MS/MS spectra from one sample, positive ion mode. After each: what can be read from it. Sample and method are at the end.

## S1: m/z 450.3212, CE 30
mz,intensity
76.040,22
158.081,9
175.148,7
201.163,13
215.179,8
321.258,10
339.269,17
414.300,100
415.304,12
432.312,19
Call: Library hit: Glycoursodeoxycholic acid; C26H43NO5; [M+H]+; CC(CCC(=O)NCC(=O)O)C1CCC2C3C(O)CC4CC(O)CCC4(C)C3CCC12C. Alternative with the same formula: glycodeoxycholic acid (CC(CCC(=O)NCC(=O)O)C1CCC2C3CCC4CC(O)CCC4(C)C3CC(O)C12C). Class: Lipids and lipid-like molecules / Steroids and steroid derivatives. Eluted at 12.3 min.
Annotated peaks: 432.312 = C26H42NO4+ loss of H2O | 414.300 = C26H40NO3+ loss of 2 H2O | 339.269 = C24H35O+ | 321.258 = C24H33+ | 215.179 = C16H23+ | 201.163 = C15H21+ | 175.148 = C13H19+ | 158.081 = C7H12NO3+ | 76.040 = C2H6NO2+

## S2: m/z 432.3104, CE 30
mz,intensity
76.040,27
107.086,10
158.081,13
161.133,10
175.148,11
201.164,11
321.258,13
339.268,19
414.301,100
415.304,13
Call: Ion formula C26H42NO4+; adduct and structure open. Likely class: Steroids and steroid derivatives. (p = 1.00). Eluted at 12.3 min.
Annotated peaks: 414.301 = C26H40NO3+ loss of H2O | 339.268 = C24H35O+ loss of C2H7NO3 | 321.258 = C24H33+ | 201.164 = C15H21+ | 175.148 = C13H19+ | 161.133 = C12H17+ | 158.081 = C7H12NO3+ | 107.086 = C8H11+ | 76.040 = C2H6NO2+

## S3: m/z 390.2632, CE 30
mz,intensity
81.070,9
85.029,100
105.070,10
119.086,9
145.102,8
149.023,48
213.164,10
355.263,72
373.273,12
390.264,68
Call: Ion formula C23H36NO4+; adduct and structure open. Likely class: Fatty Acyls. (p = 0.99). Eluted at 12.3 min.
Annotated peaks: 390.264 = C23H36NO4+ (precursor) | 213.164 = C16H21+ | 149.023 = C8H5O3+ | 145.102 = C11H13+ | 119.086 = C9H11+ | 105.070 = C8H9+ | 85.029 = C4H5O2+ | 81.070 = C6H9+

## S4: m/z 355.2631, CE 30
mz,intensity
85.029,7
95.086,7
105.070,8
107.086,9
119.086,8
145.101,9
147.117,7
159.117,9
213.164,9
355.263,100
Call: Ion formula C24H35O2+; adduct and structure open. Likely class: Steroids and steroid derivatives. (p = 1.00). Eluted at 12.3 min.
Annotated peaks: 355.263 = C24H35O2+ (precursor) | 213.164 = C16H21+ | 159.117 = C12H15+ | 147.117 = C11H15+ | 145.101 = C11H13+ | 119.086 = C9H11+ | 107.086 = C8H11+ | 105.070 = C8H9+ | 95.086 = C7H11+ | 85.029 = C4H5O2+

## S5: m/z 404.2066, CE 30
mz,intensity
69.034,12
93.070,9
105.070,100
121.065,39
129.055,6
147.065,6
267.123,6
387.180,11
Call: C22H30NO6+; most likely C22H26O6 as [M+NH4]+. No structure assigned. (p = 0.97). Eluted at 12.3 min.
Structure candidates for C22H26O6 [M+NH4]+, most likely first: Cc1ccc(C2OC3COC(c4ccc(C)cc4)OC3C(C(O)CO)O2)cc1, p=0.47 | Cc1ccc(C2OCC(C(O)C(O)C3COC(c4ccc(C)cc4)O3)O2)cc1, p=0.09 | Cc1ccccc1C1OC2COC(c3ccccc3C)OC2C(C(O)CO)O1, p=0.04 | Cc1ccc(C2OCC(C3OC(c4ccc(C)cc4)OC3C(O)CO)O2)cc1, p=0.03 | none of these, p=0.37
Annotated peaks: 387.180 = C22H27O6+ loss of NH3 | 267.123 = C14H19O5+ | 147.065 = C6H11O4+ | 129.055 = C6H9O3+ | 121.065 = C8H9O+ | 105.070 = C8H9+ | 93.070 = C7H9+ | 69.034 = C4H5O+

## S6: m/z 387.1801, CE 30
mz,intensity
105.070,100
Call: Ion formula C22H27O6+; adduct and structure open. (p = 0.99). Eluted at 12.3 min.
Annotated peaks: 105.070 = C8H9+

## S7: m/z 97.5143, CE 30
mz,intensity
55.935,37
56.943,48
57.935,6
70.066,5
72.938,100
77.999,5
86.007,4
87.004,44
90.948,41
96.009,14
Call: Unassigned. Eluted at 12.3 min.

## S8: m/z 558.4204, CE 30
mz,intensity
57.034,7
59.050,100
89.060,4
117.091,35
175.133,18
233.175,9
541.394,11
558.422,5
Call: PPG (9), CC(O)COC(C)COC(C)COC(C)COC(C)COC(C)COC(C)COC(C)COC(C)CO; C27H56O10, [M+NH4]+. No standard was run. Likely class: Organooxygen compounds. (p = 0.95). Eluted at 12.3 min.
Structure candidates for C27H56O10 [M+NH4]+, most likely first: PPG (9), CC(O)COC(C)COC(C)COC(C)COC(C)COC(C)COC(C)COC(C)COC(C)CO, p=0.95 | none of these, p=0.05
Annotated peaks: 558.422 = C27H60NO10+ (precursor) | 541.394 = C27H57O10+ loss of NH3 | 233.175 = C12H25O4+ | 175.133 = C9H19O3+ | 117.091 = C6H13O2+ | 89.060 = C4H9O2+ from *COC(C)CO | 59.050 = C3H7O+ | 57.034 = C3H5O+

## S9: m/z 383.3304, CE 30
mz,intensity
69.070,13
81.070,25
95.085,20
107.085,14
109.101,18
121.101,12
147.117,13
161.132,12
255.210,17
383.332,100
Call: Ion formula C27H43O+; adduct and structure open. Likely class: Steroids and steroid derivatives. (p = 0.99). Eluted at 12.3 min.
Annotated peaks: 383.332 = C27H43O+ (precursor) | 255.210 = C19H27+ | 161.132 = C12H17+ | 147.117 = C11H15+ | 121.101 = C9H13+ | 109.101 = C8H13+ | 107.085 = C8H11+ | 95.085 = C7H11+ | 81.070 = C6H9+ | 69.070 = C5H9+

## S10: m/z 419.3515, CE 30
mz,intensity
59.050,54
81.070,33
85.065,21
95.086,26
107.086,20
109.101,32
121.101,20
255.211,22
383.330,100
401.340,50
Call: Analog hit: Panaxadiol | CC1(C)CCCC(C)(C2CCC3(C)C2C(O)CC2C4(C)CCC(O)C(C)(C)C4CCC23C)O1 | [M+H]+ | delta -42.0470 | -C3H6. (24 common, 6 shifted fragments) That gives C27H46O3 ([M+H]+). The link is tentative. Eluted at 12.3 min.
Annotated peaks: 401.340 = C27H45O2+ loss of H2O | 383.330 = C27H43O+ loss of 2 H2O | 121.101 = C9H13+ | 109.101 = C8H13+ | 107.086 = C8H11+ | 95.086 = C7H11+ | 85.065 = C5H9O+ | 81.070 = C6H9+

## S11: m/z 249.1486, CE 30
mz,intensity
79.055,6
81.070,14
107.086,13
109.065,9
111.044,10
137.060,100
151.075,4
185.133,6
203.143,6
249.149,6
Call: Ion formula C15H21O3+; adduct and structure open. (p = 1.00). Eluted at 12.4 min.
Annotated peaks: 249.149 = C15H21O3+ (precursor) | 203.143 = C14H19O+ loss of CH2O2 | 185.133 = C14H17+ loss of CH2O2 + H2O | 151.075 = C9H11O2+ loss of C6H10O | 137.060 = C8H9O2+ | 111.044 = C6H7O2+ | 109.065 = C7H9O+ | 107.086 = C8H11+ | 81.070 = C6H9+ | 79.055 = C6H7+

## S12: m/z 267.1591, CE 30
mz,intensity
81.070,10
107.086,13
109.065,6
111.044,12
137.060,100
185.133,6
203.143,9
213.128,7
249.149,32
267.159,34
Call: Ion formula C15H23O4+; adduct and structure open. (p = 1.00). Eluted at 12.4 min.
Annotated peaks: 267.159 = C15H23O4+ (precursor) | 249.149 = C15H21O3+ loss of H2O | 213.128 = C15H17O+ loss of 3 H2O | 203.143 = C14H19O+ loss of CH2O2 + H2O | 185.133 = C14H17+ loss of CH6O4 | 137.060 = C8H9O2+ | 111.044 = C6H7O2+ | 109.065 = C7H9O+ | 107.086 = C8H11+ | 81.070 = C6H9+

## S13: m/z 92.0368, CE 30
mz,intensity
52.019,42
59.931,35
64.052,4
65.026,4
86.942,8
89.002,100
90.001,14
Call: Not annotated. Eluted at 12.4 min.

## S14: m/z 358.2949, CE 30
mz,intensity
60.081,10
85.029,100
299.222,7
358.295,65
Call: acylcarnitine; CAR 13:0; C20H39NO4; [M+H]+. Eluted at 12.4 min.
Annotated peaks: 358.295 = C20H40NO4+ (precursor) | 299.222 = C17H31O4+ loss of C3H9N | 85.029 = C4H5O2+ | 60.081 = C3H10N+

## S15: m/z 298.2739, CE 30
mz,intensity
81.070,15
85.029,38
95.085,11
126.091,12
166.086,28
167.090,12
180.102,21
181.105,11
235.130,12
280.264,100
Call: C18H36NO2+; most likely C18H35NO2 as [M+H]+. No structure assigned. (p = 0.94). Eluted at 12.5 min.
Annotated peaks: 280.264 = C18H34NO+ loss of H2O | 126.091 = C7H12NO+ | 95.085 = C7H11+ | 85.029 = C4H5O2+ | 81.070 = C6H9+

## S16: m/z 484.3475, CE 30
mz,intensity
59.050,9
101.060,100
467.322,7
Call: C23H50NO9+; most likely C23H46O9 as [M+NH4]+. No structure assigned. (p = 0.97). Eluted at 12.5 min.
Structure candidates for C23H46O9 [M+NH4]+, most likely first: CC(=O)OC(C)COC(C)COC(C)COC(C)COC(C)COC(C)COC(C)CO (in silico), p=0.10 | CC(=O)OCC(C)OCC(C)OCC(C)OCC(C)OCC(C)OCC(C)OCC(C)O (in silico), p=0.09 | none of these, p=0.81
Annotated peaks: 467.322 = C23H47O9+ loss of NH3 | 101.060 = C5H9O2+ | 59.050 = C3H7O+

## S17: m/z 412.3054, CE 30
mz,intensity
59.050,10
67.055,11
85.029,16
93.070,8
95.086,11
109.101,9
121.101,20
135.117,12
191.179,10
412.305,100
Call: Lipid: CAR 16:2;O (C23H41NO5, [M+H]+). The places of the oxygens and of any double bond are not determined. Eluted at 12.5 min.
Annotated peaks: 412.305 = C23H42NO5+ (precursor) | 191.179 = C14H23+ | 135.117 = C10H15+ | 121.101 = C9H13+ | 109.101 = C8H13+ | 95.086 = C7H11+ | 93.070 = C7H9+ | 85.029 = C4H5O2+ | 67.055 = C5H7+ | 59.050 = C3H7O+

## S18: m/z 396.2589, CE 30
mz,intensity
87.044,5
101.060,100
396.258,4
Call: C18H38NO8+; most likely C18H34O8 as [M+NH4]+. No structure assigned. (p = 0.81). Eluted at 12.5 min.
Annotated peaks: 396.258 = C18H38NO8+ (precursor) | 101.060 = C5H9O2+ | 87.044 = C4H7O2+

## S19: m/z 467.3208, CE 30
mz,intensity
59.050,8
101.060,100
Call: C23H47O9+; most likely C23H46O9 as [M+H]+. No structure assigned. (p = 0.95). Eluted at 12.5 min.
Structure candidates for C23H46O9 [M+H]+, most likely first: CC(=O)OC(C)COC(C)COC(C)COC(C)COC(C)COC(C)COC(C)CO (in silico), p=0.10 | CC(=O)OCC(C)OCC(C)OCC(C)OCC(C)OCC(C)OCC(C)OCC(C)O (in silico), p=0.04 | none of these, p=0.86
Annotated peaks: 101.060 = C5H9O2+ | 59.050 = C3H7O+

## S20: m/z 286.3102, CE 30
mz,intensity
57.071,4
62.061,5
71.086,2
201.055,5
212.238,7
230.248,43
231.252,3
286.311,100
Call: C18H40NO+; most likely C18H39NO as [M+H]+. No structure assigned. (p = 0.92). Eluted at 12.5 min.
Annotated peaks: 286.311 = C18H40NO+ (precursor) | 230.248 = C14H32NO+ loss of C4H8 | 212.238 = C14H30N+ loss of C4H10O | 71.086 = C5H11+ | 62.061 = C2H8NO+ | 57.071 = C4H9+

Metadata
Mass spectrometer: Thermo Scientific Q Exactive Plus
MassIVE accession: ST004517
